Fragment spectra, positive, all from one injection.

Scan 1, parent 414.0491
DOMINANT: 70.0659 85.0291 [C4H5O2+] 86.0971 198.9924 [C6H9Cl2O3+]. MAJOR: 72.0815 84.0815 187.1081. MINOR: 84.0450 110.0718 116.0708 121.0053 [C4H6ClO2+] 129.1025 145.0054 [C6H6ClO2+] 162.0321 [C6H9ClNO2+] 180.9819 [C6H7Cl2O2+] 215.1399 216.0192 [C6H12Cl2NO3+ (loss of C6H11ClO5)] 244.1659.
Annotation: Ion formula C12H23Cl3NO8+; adduct and structure open. Likely class: Organooxygen compounds. Elutes at 135 s.

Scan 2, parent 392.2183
DOMINANT: 70.0659 [C4H8N+] 86.0971 [C5H12N+] 279.1342 [C14H19N2O4+ (loss of C6H11NO)]. MAJOR: 116.0708 [C5H10NO2+]. MINOR: 72.0815 [C4H10N+] 84.0449 [C4H6NO+] 84.0815 [C5H10N+] 86.0607 [C4H8NO+] 120.0812 [C8H10N+] 129.1027 [C6H13N2O+] 132.1024 [C6H14NO2+] 136.0758 [C8H10NO+] 149.0241 [C8H5O3+] 167.0825 [C8H11N2O2+] 183.1490 [C10H19N2O+] 215.1398 [C10H19N2O3+ (loss of C10H11NO2)] 249.1342 392.2165 [precursor].
Annotation: C20H30N3O5+; most likely C20H29N3O5 as [M+H]+. No structure assigned. Elutes at 136 s.
Structure candidates for C20H29N3O5 [M+H]+, most likely first: Leu-Pro-Tyr, CC(C)CC(N)C(=O)N1CCCC1C(=O)NC(Cc1ccc(O)cc1)C(=O)O (0.06) | Ile-Pro-Tyr, CCC(C)C(N)C(=O)N1CCCC1C(=O)NC(Cc1ccc(O)cc1)C(=O)O (0.03) | Leu-Tyr-Pro, CC(C)CC(N)C(=O)NC(Cc1ccc(O)cc1)C(=O)N1CCCC1C(=O)O (0.03) | none of these (0.88)

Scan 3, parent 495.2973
DOMINANT: 495.2976 [precursor]. MAJOR: 466.2708 [C27H36N3O4+ (loss of CH3N)]. MINOR: 70.0659 [C4H8N+] 72.0815 [C4H10N+] 84.0815 [C5H10N+] 86.0971 [C5H12N+] 98.0971 [C6H12N+] 100.0765 [C5H10NO+] 112.1124 [C7H14N+] 129.1392 [C7H17N2+] 136.0762 [C8H10NO+] 155.1182 [C8H15N2O+] 225.0915 [C15H13O2+] 271.0977 421.2137 [C25H29N2O4+ (loss of C3H10N2)] 452.2554 [C26H34N3O4+ (loss of C2H5N)] 478.2713 [C28H36N3O4+ (loss of NH3)]. TRACE: 120.0814 [C8H10N+].
Annotation: C28H39N4O4+; most likely C28H38N4O4 as [M+H]+. No structure assigned. Likely class: Macrolactams. Elutes at 142 s.
Structure candidates for C28H38N4O4 [M+H]+, most likely first: O=C1CC2NCCCNCCCCN(CCCN1)C(=O)CCc1ccc(O)c(c1)Oc1ccc2cc1 (in silico) (0.17) | O=C1CC2NCCCNCCCCN(CCCN1)C(=O)C(Cc1ccc(O)cc1)c1cc2ccc1O (in silico) (0.03) | none of these (0.80)

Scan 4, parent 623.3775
DOMINANT: 70.0659 [C4H8N+] 300.1559 [C13H22N3O5+] 397.2087 [C18H29N4O6+]. MAJOR: 126.0553 [C6H8NO2+] 203.1030 [C8H15N2O4+]. MINOR: 86.0971 [C5H12N+] 98.0607 [C5H8NO+] 167.1182 [C9H15N2O+] 195.1131 [C10H15N2O2+] 199.1808 [C11H23N2O+] 227.1759 [C12H23N2O2+]. TRACE: 91.9188 239.1395 279.7292 282.1476 314.2476 324.2284 449.3616.
Annotation: C30H51N6O8+; most likely C30H50N6O8 as [M+H]+. No structure assigned. Likely class: Polypeptides. Elutes at 142 s.

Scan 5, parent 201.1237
DOMINANT: 86.0971 [C5H12N+ (loss of C4H5NO3)] 173.1287 [C8H17N2O2+ (loss of CO)]. MAJOR: 60.0452 [C2H6NO+ (loss of C7H11NO2)] 87.0559 [C3H7N2O+ (loss of C6H10O2)] 128.1073 [C7H14NO+ (loss of C2H3NO2)]. MINOR: 69.0706 [C5H9+ (loss of C4H8N2O3)] 105.0662 [C3H9N2O2+ (loss of C6H8O)]. TRACE: 70.0296 72.0815 84.0450 84.0814 110.0970 138.0914 141.1027 156.1022 201.1243 [precursor].
Annotation: Ion formula C9H17N2O3+; adduct and structure open. Likely class: Carboxylic acids and derivatives. Elutes at 147 s.

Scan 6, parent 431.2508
DOMINANT: 86.0971 [C5H12N+]. MINOR: 70.0659 [C4H8N+] 72.0815 [C4H10N+] 74.0608 [C3H8NO+] 120.0811 [C8H10N+] 132.1021 [C6H14NO2+] 141.0659 [C6H9N2O2+] 143.1180 [C7H15N2O+] 159.0766 [C6H11N2O3+] 173.1287 [C8H17N2O2+] 185.1652 [C10H21N2O+] 187.0717 [C7H11N2O4+] 201.1238 [C9H17N2O3+] 219.1347 [C9H19N2O4+] 229.1185 [C10H17N2O4+] 243.1340 [C11H19N2O4+ (loss of C8H16N2O3)] 245.1869 [C12H25N2O3+ (loss of C7H10N2O4)]. TRACE: 84.0814 [C5H10N+].
Annotation: C19H35N4O7+; most likely C19H34N4O7 as [M+H]+. No structure assigned. Elutes at 147 s.

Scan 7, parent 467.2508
DOMINANT: 86.0971 [C5H12N+]. MAJOR: 120.0812 [C8H10N+] 176.1072 [C11H14NO+] 219.1342 [C9H19N2O4+]. MINOR: 187.1442 [C9H19N2O2+] 221.1287 [C12H17N2O2+] 231.1129 [C13H15N2O2+] 249.1234 [C13H17N2O3+] 344.1968 [C19H26N3O3+ (loss of C3H9NO4)]. TRACE: 69.0706 70.0660 72.0815 74.0608 84.0813 186.0921 197.1292 215.1398 [C10H19N2O3+] 467.2536 [precursor].
Annotation: C22H35N4O7+; most likely C22H34N4O7 as [M+H]+. No structure assigned. Likely class: Polypeptides. Elutes at 148 s.
Structure candidates for C22H34N4O7 [M+H]+, most likely first: CCC(C)C(NC(=O)C(NC(=O)C(N)Cc1ccccc1)C(C)O)C(=O)NC(CO)C(=O)O (in silico) (0.15) | none of these (0.85)

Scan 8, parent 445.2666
DOMINANT: 72.0815 [C4H10N+] 86.0971 [C5H12N+]. MINOR: 70.0659 [C4H8N+] 84.0450 [C4H6NO+] 84.0814 [C5H10N+] 102.0555 [C4H8NO2+] 132.1022 [C6H14NO2+] 157.1339 [C8H17N2O+] 171.1492 [C9H19N2O+] 185.1285 [C9H17N2O2+] 187.1083 [C8H15N2O3+] 197.1289 [C10H17N2O2+] 199.1810 [C11H23N2O+] 201.1235 [C9H17N2O3+] 213.1600 [C11H21N2O2+] 227.1754 [C12H23N2O2+] 243.1340 [C11H19N2O4+] 314.1713 [C14H24N3O5+ (loss of C6H13NO2)].
Annotation: C20H37N4O7+; most likely C20H36N4O7 as [M+H]+. No structure assigned. Elutes at 149 s.
Structure candidates for C20H36N4O7 [M+H]+, most likely first: CCC(C)C(NC(=O)C(C)NC(=O)C(CCC(=O)O)NC(=O)C(N)CC(C)C)C(=O)O (in silico) (0.10) | none of these (0.90)

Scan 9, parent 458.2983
DOMINANT: 86.0971 [C5H12N+]. MAJOR: 72.0816 [C4H10N+] 131.1182 [C6H15N2O+] 206.1176 [C12H16NO2+] 242.1501 [C11H20N3O3+]. MINOR: 70.0658 [C4H8N+] 84.0814 [C5H10N+] 120.0811 [C8H10N+] 136.0759 [C8H10NO+] 173.1290 [C8H17N2O2+] 217.1550 [C10H21N2O3+] 220.1194 225.1232 [C11H17N2O3+] 249.1599 [C14H21N2O2+] 341.2192 [C16H29N4O4+ (loss of C5H11NO2)]. TRACE: 201.1244 [C9H17N2O3+] 208.0969 [C11H14NO3+] 236.1282 [C13H18NO3+].
Annotation: C21H40N5O6+; most likely C21H39N5O6 as [M+H]+. No structure assigned. Likely class: Polypeptides. Elutes at 149 s.
Structure candidates for C21H39N5O6 [M+H]+, most likely first: CCC(C)C(N)C(=O)NC(CCC(N)=O)C(=O)NC(C(=O)NC(C(=O)O)C(C)C)C(C)C (in silico) (0.06) | CC(C)CC(N)C(=O)NC(CCC(N)=O)C(=O)NC(C(=O)NC(C(=O)O)C(C)C)C(C)C (in silico) (0.04) | none of these (0.90)

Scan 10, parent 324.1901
DOMINANT: 211.1056 [C8H16N2NaO3+ (loss of C6H11NO)] 324.1896 [precursor]. MAJOR: 181.0973 [C9H13N2O2+ (loss of C5H14NNaO2)]. MINOR: 70.0658 [C4H8N+] 84.0815 [C5H10N+] 86.0969 [C5H12N+] 154.0836. TRACE: 72.0814 [C4H10N+] 84.0448 91.0558 93.9780 98.0216 [C2H5NNaO2+] 105.1415 120.0808 [C8H10N+] 128.9172 163.0878 [C9H11N2O+ (loss of C5H16NNaO3)] 295.2208 309.2982.
Annotation: C14H27N3NaO4+; most likely C14H27N3O4 as [M+Na]+. No structure assigned. Elutes at 149 s.

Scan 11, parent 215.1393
DOMINANT: 70.0659 [C4H8N+ (loss of C6H11NO3)]. MAJOR: 86.0970 [C5H12N+ (loss of C5H7NO3)] 215.1405 [precursor]. MINOR: 72.0816 [C4H10N+ (loss of C6H9NO3)] 74.0608 [C3H8NO+ (loss of C7H11NO2)] 101.0712 [C4H9N2O+ (loss of C6H10O2)] 142.0865 [C7H12NO2+ (loss of C3H7NO)] 142.1230 [C8H16NO+ (loss of C2H3NO2)] 169.1340 [C9H17N2O+ (loss of CH2O2)] 187.1082 [C8H15N2O3+ (loss of C2H4)] 187.1451 [C9H19N2O2+ (loss of CO)]. TRACE: 56.0502 84.0450 113.9641 127.0869 143.1184 173.1340 197.1290 [C10H17N2O2+ (loss of H2O)].
Annotation: Ion formula C10H19N2O3+; adduct and structure open. Likely class: Carboxylic acids and derivatives. Elutes at 152 s.

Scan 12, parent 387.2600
DOMINANT: 72.0816 [C4H10N+] 86.0971 [C5H12N+]. MAJOR: 70.0659 [C4H8N+] 129.1025 [C6H13N2O+]. MINOR: 84.0451 [C4H6NO+] 84.0814 [C5H10N+] 110.0719 [C5H8N3+] 116.0710 [C5H10NO2+] 120.0811 [C8H10N+] 132.1024 [C6H14NO2+] 136.0762 [C8H10NO+] 143.1178 [C7H15N2O+] 157.0973 [C7H13N2O2+] 185.1649 [C10H21N2O+] 231.1707 [C11H23N2O3+ (loss of C7H12N2O2)]. TRACE: 141.0660 171.1131 [C8H15N2O2+] 245.1846.
Annotation: C18H35N4O5+; most likely C18H34N4O5 as [M+H]+. No structure assigned. Likely class: Polypeptides. Elutes at 152 s.
Structure candidates for C18H34N4O5 [M+H]+, most likely first: CCC(C)C(NC(=O)C(NC(=O)C(NC(=O)CN)C(C)C)C(C)C)C(=O)O (in silico) (0.08) | CC(C)CC(NC(=O)C(NC(=O)C(NC(=O)CN)C(C)C)C(C)C)C(=O)O (in silico) (0.03) | none of these (0.89)

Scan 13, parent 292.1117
DOMINANT: 119.0165 [C4H7O2S+ (loss of C10H11N3)] 174.1028 [C10H12N3+ (loss of C4H6O2S)] 292.1118 [precursor]. MAJOR: 130.0653 [C9H8N+ (loss of C5H10N2O2S)]. MINOR: 70.0659 [C4H8N+] 72.0815 [C4H10N+] 73.0293 [C3H5O2+] 86.0972 [C5H12N+] 90.0376 [C3H8NS+] 136.0428 [C4H10NO2S+ (loss of C10H8N2)]. TRACE: 74.0608 75.0271 84.0815 110.0717 [C5H8N3+ (loss of C9H10O2S)] 120.0811 131.1295 202.0685 [C12H12NS+ (loss of C2H6N2O2)] 246.1075.
Annotation: C14H18N3O2S+; most likely C14H17N3O2S as [M+H]+. No structure assigned. Elutes at 153 s.

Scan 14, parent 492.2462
DOMINANT: 159.1129 [C7H15N2O2+] 187.1078 [C8H15N2O3+] 188.0708 [C11H10NO2+] 205.0974 [C11H13N2O2+] 306.1450 [C15H20N3O4+ (loss of C8H14N2O3)]. MAJOR: 70.0659 [C4H8N+] 74.0607 [C3H8NO+] 288.1597 [C17H22NO3+]. MINOR: 72.0815 [C4H10N+] 84.0451 [C4H6NO+] 86.0970 [C5H12N+] 87.0558 [C3H7N2O+] 129.0661 [C5H9N2O2+] 130.0657 [C9H8N+] 159.0929 [C10H11N2+] 215.1393 [C10H19N2O3+] 245.0925 [C13H13N2O3+] 288.1314 [C10H18N5O5+].
Annotation: C23H34N5O7+; most likely C23H33N5O7 as [M+H]+. No structure assigned. Elutes at 153 s.
Structure candidates for C23H33N5O7 [M+H]+, most likely first: CC(C)C(NC(=O)C(N)CO)C(=O)NC(C(=O)NC(Cc1c[nH]c2ccccc12)C(=O)O)C(C)O (in silico) (0.21) | none of these (0.79)

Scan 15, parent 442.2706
DOMINANT: 206.1177 [C12H16NO2+] 442.2704 [precursor]. MAJOR: 72.0815 [C4H10N+]. MINOR: 70.0659 [C4H8N+] 86.0971 [C5H12N+] 107.0495 [C7H7O+] 149.0599 [C9H9O2+] 205.1338 [C12H17N2O+] 220.1333 [C13H18NO2+] 276.2073 [C16H26N3O+ (loss of C9H10O3)] 277.1908 [C16H25N2O2+ (loss of C9H11NO2)] 294.2179 [C16H28N3O2+ (loss of C9H8O2)] 425.2421. TRACE: 84.0813 100.0759 112.1123 223.1444 371.1961.
Annotation: C25H36N3O4+; most likely C25H35N3O4 as [M+H]+. No structure assigned. Likely class: Phenols. Elutes at 154 s.
Structure candidates for C25H35N3O4 [M+H]+, most likely first: NCCCCN(CCCNC(=O)CCc1ccc(O)cc1)C(=O)CCc1ccc(O)cc1 (in silico) (0.17) | O=C(CCc1ccc(O)cc1)NCCCCNCCCNC(=O)CCc1ccc(O)cc1 (in silico) (0.03) | none of these (0.80)

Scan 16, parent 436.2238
DOMINANT: 436.2234 [precursor]. MAJOR: 348.1231 [C21H18NO4+ (loss of C4H12N2)] 419.1967 [C25H27N2O4+ (loss of NH3)]. MINOR: 70.0658 [C4H8N+] 72.0815 [C4H10N+] 86.0971 [C5H12N+] 146.0361 [C7H4N3O+] 155.1181 [C8H15N2O+] 172.1445 [C8H18N3O+] 203.0942 [C12H13NO2+•] 265.0858 [C17H13O3+ (loss of C8H17N3O)] 290.0815 [C18H12NO3+ (loss of C7H18N2O)] 291.0653 [C18H11O4+ (loss of C7H19N3)] 347.1393 [C21H19N2O3+ (loss of C4H11NO)]. TRACE: 84.0816 [C5H10N+] 119.0494 [C8H7O+] 145.0283 [C9H5O2+] 418.2112.
Annotation: C25H30N3O4+; most likely C25H29N3O4 as [M+H]+. No structure assigned. Elutes at 155 s.
Structure candidates for C25H29N3O4 [M+H]+, most likely first: Cadabicine, O=C1C=Cc2ccc(O)c(c2)Oc2ccc(cc2)C=CC(=O)NCCCNCCCCN1 (0.21) | O=C1C=Cc2ccc(cc2)Oc2cc(ccc2O)C=CC(=O)NCCCNCCCCN1 (in silico) (0.08) | none of these (0.71)

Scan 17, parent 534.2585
DOMINANT: 70.0659 [C4H8N+] 72.0815 [C4H10N+] 86.0971 [C5H12N+] 201.1237 [C9H17N2O3+]. MAJOR: 150.0591 [C5H12NO2S+] 187.1079 [C8H15N2O3+] 207.0804 215.1032 [C9H15N2O4+] 229.1185 [C10H17N2O4+]. MINOR: 84.0812 [C5H10N+] 110.0713 [C5H8N3+] 120.0809 [C8H10N+] 129.1025 [C6H13N2O+] 136.0760 [C8H10NO+] 157.0970 [C7H13N2O2+] 159.0916 [C10H11N2+] 306.1483 [C12H24N3O4S+] 328.1868 [C15H26N3O5+].
Annotation: C22H40N5O8S+; most likely C22H39N5O8S as [M+H]+. No structure assigned. Likely class: Polypeptides. Elutes at 156 s.

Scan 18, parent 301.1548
DOMINANT: 86.0971 [C5H12N+] 144.0809 [C10H10N+ (loss of C7H11NO3)]. MAJOR: 70.0659 [C4H8N+] 130.0654 [C9H8N+ (loss of C8H13NO3)] 170.0598 [C11H8NO+ (loss of C6H13NO2)] 301.1549 [precursor]. MINOR: 69.0706 [C5H9+] 74.0244 [C2H4NO2+] 84.0814 [C5H10N+] 110.0715 116.0705 [C5H10NO2+ (loss of C12H11NO)] 122.0602 [C7H8NO+ (loss of C10H13NO2)] 130.0865 [C6H12NO2+ (loss of C11H9NO)] 180.1024 [C10H14NO2+ (loss of C7H7NO)] 227.1186 [C14H15N2O+ (loss of C3H6O2)] 255.1133 [C15H15N2O2+ (loss of C2H6O)] 255.1491 [C16H19N2O+ (loss of CH2O2)] 273.1595 [C16H21N2O2+ (loss of CO)].
Annotation: Ion formula C17H21N2O3+; adduct and structure open. Elutes at 158 s.

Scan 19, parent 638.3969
DOMINANT: 89.0603 [C4H9O2+] 133.0861 [C6H13O3+]. MINOR: 70.0659 72.0815 86.0970 87.0448 [C4H7O2+] 101.0605 [C5H9O2+] 136.0760 145.0862 [C7H13O3+] 177.1124 [C8H17O4+] 512.7637. TRACE: 51.9396 57.0231 107.9104 462.0525.
Annotation: C27H60NO15+; most likely C27H56O15 as [M+NH4]+. No structure assigned. Likely class: Glycerolipids. Elutes at 163 s.
Structure candidates for C27H56O15 [M+NH4]+, most likely first: OCCOCCOCCOCCOCCOCCOCCOCCOCCOCCOCCOCOCCOCCO (0.11) | OCCOCCOCCOCCOCCOCCOCC(O)COCCOCCOCCOCCOCCOCCO (in silico) (0.10) | none of these (0.79)

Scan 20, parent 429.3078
DOMINANT: 72.0816 [C4H10N+] 86.0971 [C5H12N+]. MAJOR: 70.0659 [C4H8N+] 171.1494 [C9H19N2O+] 199.1443 [C10H19N2O2+] 229.1550 [C11H21N2O3+] 231.1705 [C11H23N2O3+ (loss of C10H18N2O2)]. MINOR: 173.1291 [C8H17N2O2+] 185.1651 [C10H21N2O+] 199.1813 [C11H23N2O+] 203.1392 [C9H19N2O3+] 213.1590 217.1542 227.1768 [C12H23N2O2+]. TRACE: 84.0815 [C5H10N+] 136.0760 201.1234 312.2302.
Annotation: C21H41N4O5+; most likely C21H40N4O5 as [M+H]+. No structure assigned. Elutes at 163 s.
Structure candidates for C21H40N4O5 [M+H]+, most likely first: CC(C)CC(NC(=O)C(NC(=O)C(N)C(C)C)C(C)C)C(=O)NC(C(=O)O)C(C)C (in silico) (0.09) | CCC(C)C(NC(=O)C(NC(=O)C(N)C(C)C)C(C)C)C(=O)NC(C(=O)O)C(C)C (in silico) (0.03) | none of these (0.88)

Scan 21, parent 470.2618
DOMINANT: 101.0714 [C4H9N2O+] 183.1130 [C9H15N2O2+]. MAJOR: 70.0658 [C4H8N+] 72.0815 [C4H10N+] 84.0450 [C4H6NO+] 86.0971 [C5H12N+] 197.1287 [C10H17N2O2+] 211.1081 [C10H15N2O3+] 242.1497 [C11H20N3O3+] 243.1341 [C11H19N2O4+] 339.1663 [C15H23N4O5+ (loss of C6H13NO2)]. MINOR: 129.0661 [C5H9N2O2+] 129.1024 [C6H13N2O+] 132.1022 [C6H14NO2+] 187.1083 [C8H15N2O3+] 228.1341 [C10H18N3O3+] 229.1553 [C11H21N2O3+] 260.1608 [C11H22N3O4+].
Annotation: C21H36N5O7+; most likely C21H35N5O7 as [M+H]+. No structure assigned. Likely class: Polypeptides. Elutes at 165 s.

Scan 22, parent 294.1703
DOMINANT: 102.0919 [C5H12NO+ (loss of C11H12O3)] 294.1701 [precursor]. MAJOR: 84.0814 [C5H10N+]. MINOR: 149.0598 [C9H9O2+ (loss of C7H15NO2)] 193.0861 [C11H13O3+ (loss of C5H11NO)]. TRACE: 56.0503 86.0972 120.0808 123.0445 131.0491 [C9H7O+ (loss of C7H17NO3)] 147.0805 184.1332 276.1592.
Annotation: Ion formula C16H24NO4+; adduct and structure open. Elutes at 165 s.

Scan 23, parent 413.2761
DOMINANT: 70.0659 [C4H8N+] 229.1549 [C11H21N2O3+ (loss of C9H16N2O2)]. MAJOR: 86.0971 [C5H12N+]. MINOR: 72.0815 [C4H10N+] 157.1335 [C8H17N2O+]. TRACE: 83.0782 84.0815 85.8823 110.0720 116.0709 120.0449 120.0812 [C8H10N+] 136.0759 153.9328 177.2216 183.1490 185.1286 [C9H17N2O2+] 197.1720.
Annotation: C20H37N4O5+; most likely C20H36N4O5 as [M+H]+. No structure assigned. Likely class: Polypeptides. Elutes at 166 s.

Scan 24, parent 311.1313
DOMINANT: 259.1357 [C19H17N+•] 311.1312 [precursor]. MAJOR: 294.1046 [C19H17ClN+ (loss of NH3)]. MINOR: 258.1279 279.0812 282.1047 [C18H17ClN+ (loss of CH3N)]. TRACE: 267.0813 280.0888 [C18H15ClN+ (loss of CH5N)] 281.0969 292.0870.
Annotation: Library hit: Desloratadine; C19H19ClN2; [M+H]+; c1ccc2c(n1)C(=C1CCNCC1)c1ccc(Cl)cc1CC2. Compound class: Organoheterocyclic compounds > Benzocycloheptapyridines. Elutes at 167 s.

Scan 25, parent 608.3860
DOMINANT: 89.0604 [C4H9O2+] 133.0862 [C6H13O3+]. MINOR: 86.0971 87.0447 [C4H7O2+] 177.1125 [C8H17O4+]. TRACE: 70.0658 72.0815 73.0655 84.0450 117.0913 120.0811 131.0705 136.0758 143.1185 161.0934 175.0975 187.1087 221.1392.
Annotation: Ion formula C26H58NO14+; adduct and structure open. Likely class: Organooxygen compounds. Elutes at 168 s.

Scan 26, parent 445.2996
DOMINANT: 86.0971 [C5H12N+]. MAJOR: 70.0659 [C4H8N+] 72.0815 [C4H10N+] 173.1288 [C8H17N2O2+] 187.1446 [C9H19N2O2+]. MINOR: 74.0610 [C3H8NO+] 84.0812 [C5H10N+] 120.0814 [C8H10N+] 129.1026 [C6H13N2O+] 157.1342 [C8H17N2O+] 185.1649 [C10H21N2O+] 197.1291 [C10H17N2O2+] 201.1233 [C9H17N2O3+] 215.1402 [C10H19N2O3+] 231.1701 [C11H23N2O3+] 245.1862 [C12H25N2O3+] 371.2216 445.2941.
Annotation: C21H41N4O6+; most likely C21H40N4O6 as [M+H]+. No structure assigned. Elutes at 168 s.

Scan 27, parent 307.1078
DOMINANT: 307.1078 [precursor]. MAJOR: 164.0708 [C9H10NO2+ (loss of C9H5NO)] 261.1025 [C17H13N2O+ (loss of CH2O2)]. MINOR: 86.0970 136.0758 [C8H10NO+ (loss of C10H5NO2)] 138.0917 182.0814. TRACE: 60.9294 70.0657 [C4H8N+] 72.0812 84.0815 91.9245 142.0654 [C10H8N+ (loss of C8H7NO3)] 146.0601 [C9H8NO+ (loss of C9H7NO2)] 152.0708 [C8H10NO2+ (loss of C10H5NO)] 175.1225 188.0710 [C11H10NO2+ (loss of C7H5NO)] 289.1549.
Annotation: Ion formula C18H15N2O3+; adduct and structure open. Elutes at 170 s.

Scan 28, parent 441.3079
DOMINANT: 70.0659 [C4H8N+] 86.0970 [C5H12N+] 229.1548 [C11H21N2O3+]. MAJOR: 183.1493 [C10H19N2O+] 211.1444 [C11H19N2O2+]. MINOR: 72.0815 [C4H10N+] 120.0812 169.1343 [C9H17N2O+] 185.1656 [C10H21N2O+] 197.1295 [C10H17N2O2+] 213.1599 215.1402 [C10H19N2O3+] 328.2229 [C16H30N3O4+ (loss of C6H11NO)] 441.3104 [precursor]. TRACE: 84.0813 [C5H10N+] 116.0711 [C5H10NO2+] 136.0759 324.2295.
Annotation: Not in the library, but it fragments like diprotin A (CCC(C)C(N)C(=O)N1CCCC1C(=O)NC(C(=O)O)C(C)CC) offset by +99.0684 = +C5H9NO. Formula C22H40N4O5, [M+H]+. Suggests a valine-size residue added. The formula is firmer than the structure. Elutes at 171 s.

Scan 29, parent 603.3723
DOMINANT: 86.0970 [C5H12N+] 143.1180 [C7H15N2O+] 171.1128 [C8H15N2O2+]. MAJOR: 70.0659 [C4H8N+] 72.0814 [C4H10N+] 173.1284 [C8H17N2O2+] 323.1715 341.1830 454.2658 [C21H36N5O6+ (loss of C6H15NO3)]. MINOR: 74.0608 [C3H8NO+] 171.0770 [C7H11N2O3+] 201.1234 [C9H17N2O3+] 245.1868 [C12H25N2O3+] 254.1500 [C12H20N3O3+] 272.1612 [C12H22N3O4+] 284.1605 [C13H22N3O4+] 302.1731 359.1924 [C15H27N4O6+].
Annotation: C27H51N6O9+; most likely C27H50N6O9 as [M+H]+. No structure assigned. Likely class: Carboxylic acids and derivatives. Elutes at 171 s.

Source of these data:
Source: Homo sapiens
Instrument: Q Exactive
Time: visit T2
Method: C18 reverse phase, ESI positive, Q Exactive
Clinical group: rheumatoid arthritis
Treatment: anti-inflammatory diet
Material: feces
Extract: methanol-water (1:1)
Study: Pilot Anti-inflammatory Diet in Rheumatoid Arthritis Patients with Active Disease
